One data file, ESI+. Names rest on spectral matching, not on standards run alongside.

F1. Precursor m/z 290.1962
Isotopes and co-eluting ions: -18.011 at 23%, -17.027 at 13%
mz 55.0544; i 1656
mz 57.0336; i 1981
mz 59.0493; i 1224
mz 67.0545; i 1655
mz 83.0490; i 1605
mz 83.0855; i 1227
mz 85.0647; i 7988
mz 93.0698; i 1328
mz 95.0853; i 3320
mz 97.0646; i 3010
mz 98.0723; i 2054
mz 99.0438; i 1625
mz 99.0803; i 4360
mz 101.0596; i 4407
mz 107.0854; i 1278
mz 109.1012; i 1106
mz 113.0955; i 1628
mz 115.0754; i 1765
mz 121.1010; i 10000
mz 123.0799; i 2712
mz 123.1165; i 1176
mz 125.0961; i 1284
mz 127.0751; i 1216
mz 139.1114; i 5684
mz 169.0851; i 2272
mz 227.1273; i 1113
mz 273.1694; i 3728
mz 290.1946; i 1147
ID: The ion is C14H28NO5+. Confidence 1.00. tR 2.0 min. Energy setting: 32.

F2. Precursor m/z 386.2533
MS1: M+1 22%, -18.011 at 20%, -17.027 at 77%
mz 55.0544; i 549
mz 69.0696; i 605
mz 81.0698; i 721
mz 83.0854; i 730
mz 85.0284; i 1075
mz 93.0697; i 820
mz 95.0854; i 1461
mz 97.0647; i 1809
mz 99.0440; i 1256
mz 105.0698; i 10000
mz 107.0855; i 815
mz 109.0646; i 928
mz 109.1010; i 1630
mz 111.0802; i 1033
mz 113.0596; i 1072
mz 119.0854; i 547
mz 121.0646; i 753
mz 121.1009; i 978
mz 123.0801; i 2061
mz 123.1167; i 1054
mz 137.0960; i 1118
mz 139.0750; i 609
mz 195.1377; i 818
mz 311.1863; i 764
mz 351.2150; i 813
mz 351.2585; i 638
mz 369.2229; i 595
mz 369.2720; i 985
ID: Tentative composition C20H36NO6+. Confidence 0.70. tR 2.0 min. Energy setting: 32.

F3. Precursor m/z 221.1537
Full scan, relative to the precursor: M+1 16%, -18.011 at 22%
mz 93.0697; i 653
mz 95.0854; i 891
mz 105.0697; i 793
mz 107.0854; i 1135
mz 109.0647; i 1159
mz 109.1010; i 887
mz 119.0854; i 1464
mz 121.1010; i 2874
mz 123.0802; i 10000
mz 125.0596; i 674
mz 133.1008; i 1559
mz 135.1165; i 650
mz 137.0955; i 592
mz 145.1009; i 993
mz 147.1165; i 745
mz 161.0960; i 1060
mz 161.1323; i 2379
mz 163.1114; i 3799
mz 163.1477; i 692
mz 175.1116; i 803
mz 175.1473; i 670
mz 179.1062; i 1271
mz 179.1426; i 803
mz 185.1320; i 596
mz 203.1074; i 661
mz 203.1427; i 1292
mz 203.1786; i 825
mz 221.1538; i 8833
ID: The ion is C14H21O2+. Confidence 1.00. tR 2.0 min. Energy setting: 32.

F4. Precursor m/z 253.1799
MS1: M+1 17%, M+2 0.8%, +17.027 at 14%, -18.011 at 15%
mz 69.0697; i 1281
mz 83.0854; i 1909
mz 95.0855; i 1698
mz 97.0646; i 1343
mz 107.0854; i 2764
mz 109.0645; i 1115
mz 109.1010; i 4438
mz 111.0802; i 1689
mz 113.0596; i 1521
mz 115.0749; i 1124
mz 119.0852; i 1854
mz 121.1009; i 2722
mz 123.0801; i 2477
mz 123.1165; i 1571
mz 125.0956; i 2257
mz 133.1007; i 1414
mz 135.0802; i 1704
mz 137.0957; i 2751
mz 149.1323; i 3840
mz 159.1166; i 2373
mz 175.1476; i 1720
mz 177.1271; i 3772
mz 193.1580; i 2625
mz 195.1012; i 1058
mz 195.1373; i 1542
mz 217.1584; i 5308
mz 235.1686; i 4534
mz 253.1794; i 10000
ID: Assigned ions: 235.1686 C15H23O2+, 217.1584 C15H21O+, 177.1271 C12H17O+, 149.1323 C11H17+, 109.1010 C8H13+, 107.0854 C8H11+. The ion is C15H25O3+. Confidence 1.00. tR 2.0 min. Energy setting: 32.

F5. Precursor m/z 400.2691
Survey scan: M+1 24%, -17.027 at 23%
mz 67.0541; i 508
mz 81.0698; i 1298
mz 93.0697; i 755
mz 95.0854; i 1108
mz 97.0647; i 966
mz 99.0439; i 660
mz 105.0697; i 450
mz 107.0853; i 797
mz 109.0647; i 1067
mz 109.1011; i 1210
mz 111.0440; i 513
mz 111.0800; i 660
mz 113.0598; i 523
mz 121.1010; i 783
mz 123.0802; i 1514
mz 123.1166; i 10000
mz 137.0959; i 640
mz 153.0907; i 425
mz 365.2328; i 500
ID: Ion C21H38NO6+, likely [M+NH4]+ of C21H34O6; structure open. Confidence 0.97. tR 2.0 min. Energy setting: 32.

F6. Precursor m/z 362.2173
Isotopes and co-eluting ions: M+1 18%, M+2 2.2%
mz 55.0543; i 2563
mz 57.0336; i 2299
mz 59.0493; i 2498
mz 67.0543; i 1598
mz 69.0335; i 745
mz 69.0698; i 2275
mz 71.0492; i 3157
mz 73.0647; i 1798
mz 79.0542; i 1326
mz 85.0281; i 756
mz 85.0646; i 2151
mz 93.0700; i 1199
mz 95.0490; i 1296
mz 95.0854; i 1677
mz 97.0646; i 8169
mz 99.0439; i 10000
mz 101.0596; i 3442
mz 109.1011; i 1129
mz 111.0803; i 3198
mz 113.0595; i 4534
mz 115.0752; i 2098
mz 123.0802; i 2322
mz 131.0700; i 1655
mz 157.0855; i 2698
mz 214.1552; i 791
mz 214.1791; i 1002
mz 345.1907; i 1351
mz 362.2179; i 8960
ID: Tentative composition C17H32NO7+. Confidence 0.55. tR 2.0 min. Energy setting: 32.

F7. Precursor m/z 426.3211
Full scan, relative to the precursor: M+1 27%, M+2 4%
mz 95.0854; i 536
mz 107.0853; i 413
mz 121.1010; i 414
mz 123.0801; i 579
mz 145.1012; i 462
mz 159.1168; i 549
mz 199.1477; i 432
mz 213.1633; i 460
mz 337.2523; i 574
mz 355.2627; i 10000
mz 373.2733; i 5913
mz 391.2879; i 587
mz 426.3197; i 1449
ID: Main product ions: 373.2733 C24H37O3+, 355.2627 C24H35O2+. [M+NH4]+ of cholic acid (C24H40O5); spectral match. CC(CCC(=O)O)C1CCC2C3C(O)CC4CC(O)CCC4(C)C3CC(O)C12C. tR 2.0 min. Energy setting: 32.

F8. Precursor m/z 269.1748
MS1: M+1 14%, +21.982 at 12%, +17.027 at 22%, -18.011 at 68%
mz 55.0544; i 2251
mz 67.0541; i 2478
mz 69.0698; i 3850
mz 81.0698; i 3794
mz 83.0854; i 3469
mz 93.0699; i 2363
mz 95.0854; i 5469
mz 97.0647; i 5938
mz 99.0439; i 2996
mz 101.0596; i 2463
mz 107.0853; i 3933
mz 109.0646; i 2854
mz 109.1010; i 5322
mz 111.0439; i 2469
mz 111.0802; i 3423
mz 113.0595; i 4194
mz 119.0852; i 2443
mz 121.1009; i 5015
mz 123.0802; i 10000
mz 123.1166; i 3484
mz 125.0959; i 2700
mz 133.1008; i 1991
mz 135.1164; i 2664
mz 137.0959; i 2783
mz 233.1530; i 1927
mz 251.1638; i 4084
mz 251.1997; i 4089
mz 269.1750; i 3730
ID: The ion is C15H25O4+. Confidence 1.00. tR 2.0 min. Energy setting: 32.

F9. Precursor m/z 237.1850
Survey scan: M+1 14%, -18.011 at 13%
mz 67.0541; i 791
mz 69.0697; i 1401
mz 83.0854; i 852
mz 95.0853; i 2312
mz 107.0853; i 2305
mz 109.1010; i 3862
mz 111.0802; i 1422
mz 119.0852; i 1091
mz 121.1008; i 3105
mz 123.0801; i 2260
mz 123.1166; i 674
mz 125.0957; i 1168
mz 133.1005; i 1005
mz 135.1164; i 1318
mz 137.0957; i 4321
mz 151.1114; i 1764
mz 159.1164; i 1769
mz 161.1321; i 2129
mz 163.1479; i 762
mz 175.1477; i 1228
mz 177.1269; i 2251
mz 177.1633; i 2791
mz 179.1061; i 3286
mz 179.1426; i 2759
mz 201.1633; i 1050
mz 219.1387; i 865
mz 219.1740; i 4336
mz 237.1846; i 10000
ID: Assigned ions: 219.1740 C15H23O+, 137.0957 C9H13O+. The ion is C15H25O2+. Confidence 1.00. tR 2.0 min. Energy setting: 32.

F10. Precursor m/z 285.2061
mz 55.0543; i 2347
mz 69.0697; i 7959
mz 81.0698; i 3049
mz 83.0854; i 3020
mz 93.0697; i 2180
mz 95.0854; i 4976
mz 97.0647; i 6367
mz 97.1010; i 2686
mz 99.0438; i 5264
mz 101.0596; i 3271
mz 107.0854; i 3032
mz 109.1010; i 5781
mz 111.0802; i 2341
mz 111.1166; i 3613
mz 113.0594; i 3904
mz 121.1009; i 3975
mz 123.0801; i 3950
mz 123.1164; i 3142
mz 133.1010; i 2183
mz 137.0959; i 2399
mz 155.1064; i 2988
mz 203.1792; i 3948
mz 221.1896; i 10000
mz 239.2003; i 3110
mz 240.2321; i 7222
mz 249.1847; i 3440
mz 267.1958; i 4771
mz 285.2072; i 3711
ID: The ion is C16H29O4+. Confidence 1.00. tR 2.0 min. Energy setting: 32.

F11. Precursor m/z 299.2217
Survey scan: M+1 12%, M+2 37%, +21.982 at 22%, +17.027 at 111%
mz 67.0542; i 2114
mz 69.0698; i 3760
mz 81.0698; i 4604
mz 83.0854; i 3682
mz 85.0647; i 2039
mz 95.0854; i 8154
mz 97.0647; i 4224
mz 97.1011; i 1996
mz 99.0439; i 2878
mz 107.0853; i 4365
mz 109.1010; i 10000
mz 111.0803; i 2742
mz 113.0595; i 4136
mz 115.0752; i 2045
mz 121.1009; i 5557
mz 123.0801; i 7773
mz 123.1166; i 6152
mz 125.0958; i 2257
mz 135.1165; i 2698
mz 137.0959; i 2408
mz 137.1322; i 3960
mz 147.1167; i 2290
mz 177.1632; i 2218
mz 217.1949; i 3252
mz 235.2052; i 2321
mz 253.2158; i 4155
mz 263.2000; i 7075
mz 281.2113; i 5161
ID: Ion C17H31O4+, likely [M+H]+ of C17H30O4; structure open. Confidence 0.84. tR 2.0 min. Energy setting: 32.

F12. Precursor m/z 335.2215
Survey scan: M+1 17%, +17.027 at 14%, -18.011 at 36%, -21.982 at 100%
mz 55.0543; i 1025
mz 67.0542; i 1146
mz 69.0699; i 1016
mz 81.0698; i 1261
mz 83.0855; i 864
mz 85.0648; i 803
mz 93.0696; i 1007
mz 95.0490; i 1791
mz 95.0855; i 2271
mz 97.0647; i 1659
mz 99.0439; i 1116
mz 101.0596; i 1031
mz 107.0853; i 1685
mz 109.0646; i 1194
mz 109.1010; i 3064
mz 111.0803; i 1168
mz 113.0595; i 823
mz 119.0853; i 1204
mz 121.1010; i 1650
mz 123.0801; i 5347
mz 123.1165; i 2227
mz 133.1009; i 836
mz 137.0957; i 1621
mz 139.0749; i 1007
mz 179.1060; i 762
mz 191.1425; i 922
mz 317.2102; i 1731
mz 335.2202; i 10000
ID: Main product ions: 109.1010 C8H13+, 95.0855 C7H11+. The ion is C20H31O4+. Confidence 0.98. tR 2.1 min. Energy setting: 32.

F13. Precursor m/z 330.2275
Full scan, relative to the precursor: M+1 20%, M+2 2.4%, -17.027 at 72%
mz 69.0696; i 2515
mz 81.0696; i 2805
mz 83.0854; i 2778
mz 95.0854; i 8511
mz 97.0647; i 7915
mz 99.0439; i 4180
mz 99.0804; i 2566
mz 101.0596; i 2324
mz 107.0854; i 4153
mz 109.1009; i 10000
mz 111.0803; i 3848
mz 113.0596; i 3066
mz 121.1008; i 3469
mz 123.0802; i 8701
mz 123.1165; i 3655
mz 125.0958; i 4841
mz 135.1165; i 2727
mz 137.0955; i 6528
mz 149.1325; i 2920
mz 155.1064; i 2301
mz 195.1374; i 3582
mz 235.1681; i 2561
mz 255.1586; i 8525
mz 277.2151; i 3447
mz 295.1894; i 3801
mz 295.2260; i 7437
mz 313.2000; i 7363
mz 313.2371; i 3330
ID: The ion is C17H32NO5+. Confidence 0.99. tR 2.1 min. Energy setting: 32.

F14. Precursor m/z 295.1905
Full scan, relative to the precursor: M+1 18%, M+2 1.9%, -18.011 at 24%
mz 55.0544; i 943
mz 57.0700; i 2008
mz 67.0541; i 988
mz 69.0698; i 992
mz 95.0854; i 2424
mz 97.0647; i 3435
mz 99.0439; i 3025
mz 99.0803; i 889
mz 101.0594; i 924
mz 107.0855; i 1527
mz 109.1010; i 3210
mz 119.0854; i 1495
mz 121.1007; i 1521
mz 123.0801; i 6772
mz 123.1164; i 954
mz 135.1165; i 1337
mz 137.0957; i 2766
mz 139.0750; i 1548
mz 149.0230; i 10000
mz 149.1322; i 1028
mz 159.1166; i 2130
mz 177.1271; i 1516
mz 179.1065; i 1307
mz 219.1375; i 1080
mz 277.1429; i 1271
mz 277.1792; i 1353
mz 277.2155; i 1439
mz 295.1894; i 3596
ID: Fragments: 149.0230 C8H5O3+, 109.1010 C8H13+, 99.0439 C5H7O2+, 97.0647 C6H9O+. The ion is C17H27O4+. Confidence 0.99. tR 2.1 min. Energy setting: 32.

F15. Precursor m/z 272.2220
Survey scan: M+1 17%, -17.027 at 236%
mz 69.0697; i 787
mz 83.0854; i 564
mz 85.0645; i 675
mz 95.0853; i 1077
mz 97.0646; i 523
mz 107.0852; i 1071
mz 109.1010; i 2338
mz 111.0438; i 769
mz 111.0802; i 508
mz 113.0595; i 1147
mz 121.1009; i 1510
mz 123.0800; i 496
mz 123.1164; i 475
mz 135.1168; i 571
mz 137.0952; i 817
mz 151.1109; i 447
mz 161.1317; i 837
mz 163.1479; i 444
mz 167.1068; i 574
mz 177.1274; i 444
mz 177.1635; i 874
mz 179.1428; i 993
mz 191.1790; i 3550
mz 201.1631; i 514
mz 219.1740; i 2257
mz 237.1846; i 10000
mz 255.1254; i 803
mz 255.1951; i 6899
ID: The ion is C15H30NO3+. Confidence 1.00. tR 2.1 min. Energy setting: 32.

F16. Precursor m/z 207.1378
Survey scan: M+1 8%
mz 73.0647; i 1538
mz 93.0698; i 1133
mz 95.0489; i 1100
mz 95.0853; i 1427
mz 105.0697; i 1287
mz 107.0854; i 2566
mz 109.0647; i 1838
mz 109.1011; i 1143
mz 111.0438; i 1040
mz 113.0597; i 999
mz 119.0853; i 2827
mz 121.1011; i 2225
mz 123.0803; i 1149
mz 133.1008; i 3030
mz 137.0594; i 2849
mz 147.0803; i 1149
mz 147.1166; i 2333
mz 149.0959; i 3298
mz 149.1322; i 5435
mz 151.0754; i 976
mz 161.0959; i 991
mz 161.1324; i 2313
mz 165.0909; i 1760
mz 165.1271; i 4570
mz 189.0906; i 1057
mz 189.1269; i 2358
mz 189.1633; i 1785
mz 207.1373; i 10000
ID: The ion is C13H19O2+. Confidence 0.99. tR 2.1 min. Energy setting: 32.

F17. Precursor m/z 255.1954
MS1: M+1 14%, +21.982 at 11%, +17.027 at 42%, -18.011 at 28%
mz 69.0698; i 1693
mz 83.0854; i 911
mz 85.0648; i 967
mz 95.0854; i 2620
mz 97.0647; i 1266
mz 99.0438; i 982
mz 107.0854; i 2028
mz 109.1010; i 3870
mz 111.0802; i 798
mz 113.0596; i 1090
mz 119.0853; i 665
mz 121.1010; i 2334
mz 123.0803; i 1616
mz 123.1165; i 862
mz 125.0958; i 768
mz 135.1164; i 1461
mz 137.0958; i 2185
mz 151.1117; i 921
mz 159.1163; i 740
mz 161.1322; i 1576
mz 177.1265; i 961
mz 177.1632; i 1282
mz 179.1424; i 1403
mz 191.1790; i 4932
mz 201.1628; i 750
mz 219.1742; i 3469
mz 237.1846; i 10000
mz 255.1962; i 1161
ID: The ion is C15H27O3+. Confidence 1.00. tR 2.2 min. Energy setting: 32.

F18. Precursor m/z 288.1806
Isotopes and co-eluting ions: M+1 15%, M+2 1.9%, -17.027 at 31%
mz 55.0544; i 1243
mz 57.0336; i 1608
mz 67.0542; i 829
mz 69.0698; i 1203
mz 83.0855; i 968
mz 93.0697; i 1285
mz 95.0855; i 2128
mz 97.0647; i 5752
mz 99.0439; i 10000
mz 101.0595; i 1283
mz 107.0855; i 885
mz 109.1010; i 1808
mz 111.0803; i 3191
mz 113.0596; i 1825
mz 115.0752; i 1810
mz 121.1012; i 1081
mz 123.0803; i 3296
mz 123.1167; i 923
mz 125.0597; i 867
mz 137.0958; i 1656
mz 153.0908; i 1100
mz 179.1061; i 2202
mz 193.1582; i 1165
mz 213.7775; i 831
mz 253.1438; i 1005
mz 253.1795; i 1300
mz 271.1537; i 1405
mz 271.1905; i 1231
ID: Peaks explained: 111.0803 C7H11O+, 99.0439 C5H7O2+, 97.0647 C6H9O+. Tentative composition C14H26NO5+. Confidence 0.89. tR 2.2 min. Energy setting: 32.

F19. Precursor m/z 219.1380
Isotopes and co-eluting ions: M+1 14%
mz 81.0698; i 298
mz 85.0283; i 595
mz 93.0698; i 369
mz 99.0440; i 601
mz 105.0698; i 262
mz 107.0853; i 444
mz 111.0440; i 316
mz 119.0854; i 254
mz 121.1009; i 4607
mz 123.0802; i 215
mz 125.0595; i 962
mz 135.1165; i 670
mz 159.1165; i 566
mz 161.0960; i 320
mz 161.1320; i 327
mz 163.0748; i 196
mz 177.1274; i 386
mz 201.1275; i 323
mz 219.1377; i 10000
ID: The ion is C14H19O2+. Confidence 1.00. tR 2.2 min. Energy setting: 32.

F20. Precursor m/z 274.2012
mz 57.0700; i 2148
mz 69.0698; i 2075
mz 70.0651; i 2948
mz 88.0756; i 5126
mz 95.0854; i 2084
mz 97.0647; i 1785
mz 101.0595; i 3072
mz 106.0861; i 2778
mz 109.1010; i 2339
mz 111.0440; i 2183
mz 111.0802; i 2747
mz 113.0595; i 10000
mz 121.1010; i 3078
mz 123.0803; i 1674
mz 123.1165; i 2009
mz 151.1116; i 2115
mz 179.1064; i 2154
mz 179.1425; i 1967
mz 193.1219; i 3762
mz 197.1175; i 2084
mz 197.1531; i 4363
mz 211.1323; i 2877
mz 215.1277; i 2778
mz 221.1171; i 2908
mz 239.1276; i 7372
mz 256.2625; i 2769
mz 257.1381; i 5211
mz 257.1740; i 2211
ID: Fragment formulas: 197.1531 C12H21O2+, 193.1219 C12H17O2+, 113.0595 C6H9O2+, 101.0595 C5H9O2+. The ion is C14H28NO4+. Confidence 0.98. tR 2.2 min. Energy setting: 32.

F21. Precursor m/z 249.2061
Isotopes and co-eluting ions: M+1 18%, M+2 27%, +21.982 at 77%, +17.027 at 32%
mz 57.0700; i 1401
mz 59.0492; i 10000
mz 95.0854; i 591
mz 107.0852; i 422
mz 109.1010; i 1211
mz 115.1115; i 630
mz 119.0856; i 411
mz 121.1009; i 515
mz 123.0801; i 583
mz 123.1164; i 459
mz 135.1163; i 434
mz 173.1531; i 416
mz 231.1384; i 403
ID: Main product ions: 135.1163 C10H15+, 115.1115 C7H15O+, 109.1010 C8H13+, 95.0854 C7H11+, 59.0492 C3H7O+, 57.0700 C4H9+. Ion C13H29O4+, likely [M+H]+ of C13H28O4; structure open. Likely class: Organooxygen compounds. Confidence 0.94. tR 2.3 min. Energy setting: 32.
Ranked candidates for C13H28O4 [M+H]+: 2-[2-(2-butoxypropoxy)propoxy]propan-1-ol, CCCCOC(C)COC(C)COC(C)CO, p=0.06 | 3-[3-(3-butoxypropoxy)propoxy]propan-1-ol, CCCCOCCCOCCCOCCCO, p=0.06 | something else, p=0.88

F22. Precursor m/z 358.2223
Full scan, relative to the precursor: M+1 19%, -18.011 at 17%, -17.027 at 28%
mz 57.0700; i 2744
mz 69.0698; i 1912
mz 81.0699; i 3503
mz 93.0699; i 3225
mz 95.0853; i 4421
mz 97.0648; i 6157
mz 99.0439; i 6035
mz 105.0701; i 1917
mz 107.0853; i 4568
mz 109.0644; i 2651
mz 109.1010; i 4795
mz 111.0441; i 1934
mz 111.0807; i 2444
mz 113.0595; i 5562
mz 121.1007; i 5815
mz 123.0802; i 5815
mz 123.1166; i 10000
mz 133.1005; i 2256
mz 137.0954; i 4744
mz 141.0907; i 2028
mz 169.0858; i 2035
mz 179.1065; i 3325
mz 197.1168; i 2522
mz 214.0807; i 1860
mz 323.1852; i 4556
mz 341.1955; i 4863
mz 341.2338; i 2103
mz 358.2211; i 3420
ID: Ion C18H32NO6+, likely [M+NH4]+ of C18H28O6; structure open. Confidence 0.84. tR 2.3 min. Energy setting: 32.

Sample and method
Sample origin: Mus musculus
Instrument: Thermo Q Exactive HF hybrid Orbitrap
Medium: standard chow diet
Material: liver
Data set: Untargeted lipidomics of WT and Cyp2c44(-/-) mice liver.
